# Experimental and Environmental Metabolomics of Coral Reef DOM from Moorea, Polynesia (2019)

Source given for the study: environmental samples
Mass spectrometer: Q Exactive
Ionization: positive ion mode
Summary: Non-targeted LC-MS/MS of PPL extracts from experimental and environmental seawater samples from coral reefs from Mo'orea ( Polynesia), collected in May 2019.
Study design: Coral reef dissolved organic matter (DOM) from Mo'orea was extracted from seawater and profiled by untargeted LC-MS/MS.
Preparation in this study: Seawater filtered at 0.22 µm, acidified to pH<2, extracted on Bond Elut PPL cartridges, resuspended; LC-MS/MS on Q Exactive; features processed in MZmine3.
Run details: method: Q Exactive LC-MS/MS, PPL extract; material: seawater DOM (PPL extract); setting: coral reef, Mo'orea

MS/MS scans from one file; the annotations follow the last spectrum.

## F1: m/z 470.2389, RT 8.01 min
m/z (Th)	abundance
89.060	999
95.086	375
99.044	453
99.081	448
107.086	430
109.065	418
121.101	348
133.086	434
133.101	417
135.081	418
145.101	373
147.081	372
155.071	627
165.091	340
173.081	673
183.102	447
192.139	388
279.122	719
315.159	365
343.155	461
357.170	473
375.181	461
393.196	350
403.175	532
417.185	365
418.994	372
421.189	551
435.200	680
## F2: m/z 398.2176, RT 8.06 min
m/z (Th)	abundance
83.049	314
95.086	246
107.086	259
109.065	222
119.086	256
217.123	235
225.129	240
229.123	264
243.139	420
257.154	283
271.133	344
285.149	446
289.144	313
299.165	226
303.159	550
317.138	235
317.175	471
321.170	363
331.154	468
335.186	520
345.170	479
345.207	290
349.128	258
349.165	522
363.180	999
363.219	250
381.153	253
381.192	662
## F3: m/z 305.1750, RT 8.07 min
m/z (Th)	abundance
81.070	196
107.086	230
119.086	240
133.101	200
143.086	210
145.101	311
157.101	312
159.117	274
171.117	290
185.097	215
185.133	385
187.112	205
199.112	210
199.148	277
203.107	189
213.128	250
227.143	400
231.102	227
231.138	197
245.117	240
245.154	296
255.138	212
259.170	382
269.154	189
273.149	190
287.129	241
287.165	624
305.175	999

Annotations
F1 (470.2389): Ion formula C23H36NO9+; adduct and structure open. Confidence 0.99.
Assigned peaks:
89.060 C4H9O2+
95.086 C7H11+
99.044 C5H7O2+
99.081 C6H11O+
107.086 C8H11+
109.065 C7H9O+
121.101 C9H13+
133.086 C6H13O3+
133.101 C10H13+
135.081 C9H11O+
145.101 C11H13+
147.081 C10H11O+
155.071 C8H11O3+
165.091 C10H13O2+
173.081 C8H13O4+
183.102 C10H15O3+
192.139 C12H18NO+
279.122 C15H19O5+
343.155 C20H23O5+
357.170 C21H25O5+
375.181 C21H27O6+ (loss of C2H9NO3)
403.175 C22H27O7+ (loss of CH9NO2)
435.200 C23H31O8+ (loss of H2O + NH3)
F2 (398.2176): C20H32NO7+; most likely C20H28O7 as [M+NH4]+. No structure assigned.
Assigned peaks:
83.049 C5H7O+
95.086 C7H11+
107.086 C8H11+
109.065 C7H9O+
119.086 C9H11+
217.123 C14H17O2+
257.154 C17H21O2+
271.133 C17H19O3+
285.149 C18H21O3+
289.144 C17H21O4+
299.165 C19H23O3+ (loss of CH9NO4)
303.159 C18H23O4+ (loss of C2H9NO3)
317.138 C18H21O5+ (loss of C2H11NO2)
317.175 C19H25O4+ (loss of CH7NO3)
321.170 C18H25O5+ (loss of C2H7NO2)
331.154 C19H23O5+ (loss of CH9NO2)
335.186 C19H27O5+ (loss of CH5NO2)
345.170 C20H25O5+ (loss of 2 H2O + NH3)
349.165 C19H25O6+ (loss of CH7NO)
363.180 C20H27O6+ (loss of H2O + NH3)
381.192 C20H29O7+ (loss of NH3)
F3 (305.1750): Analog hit: parthenolide | C=C1C(=O)OC2C1CCC(C)=CCCC1(C)OC21 | [M+H]+ | delta +56.0262 | +C3H4O. So [M+H]+ of C18H24O4. Treat the relationship as a lead only.
Assigned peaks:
81.070 C6H9+
107.086 C8H11+
119.086 C9H11+
133.101 C10H13+
143.086 C11H11+
145.101 C11H13+
157.101 C12H13+
159.117 C12H15+
171.117 C13H15+
185.097 C13H13O+
185.133 C14H17+
187.112 C13H15O+
199.112 C14H15O+
203.107 C13H15O2+
213.128 C15H17O+ (loss of C3H8O3)
227.143 C16H19O+ (loss of C2H6O3)
231.102 C14H15O3+ (loss of C4H10O)
231.138 C15H19O2+ (loss of C3H6O2)
245.117 C15H17O3+ (loss of C3H8O)
245.154 C16H21O2+ (loss of C2H4O2)
259.170 C17H23O2+ (loss of CH2O2)
269.154 C18H21O2+ (loss of 2 H2O)
287.165 C18H23O3+ (loss of H2O)
305.175 precursor
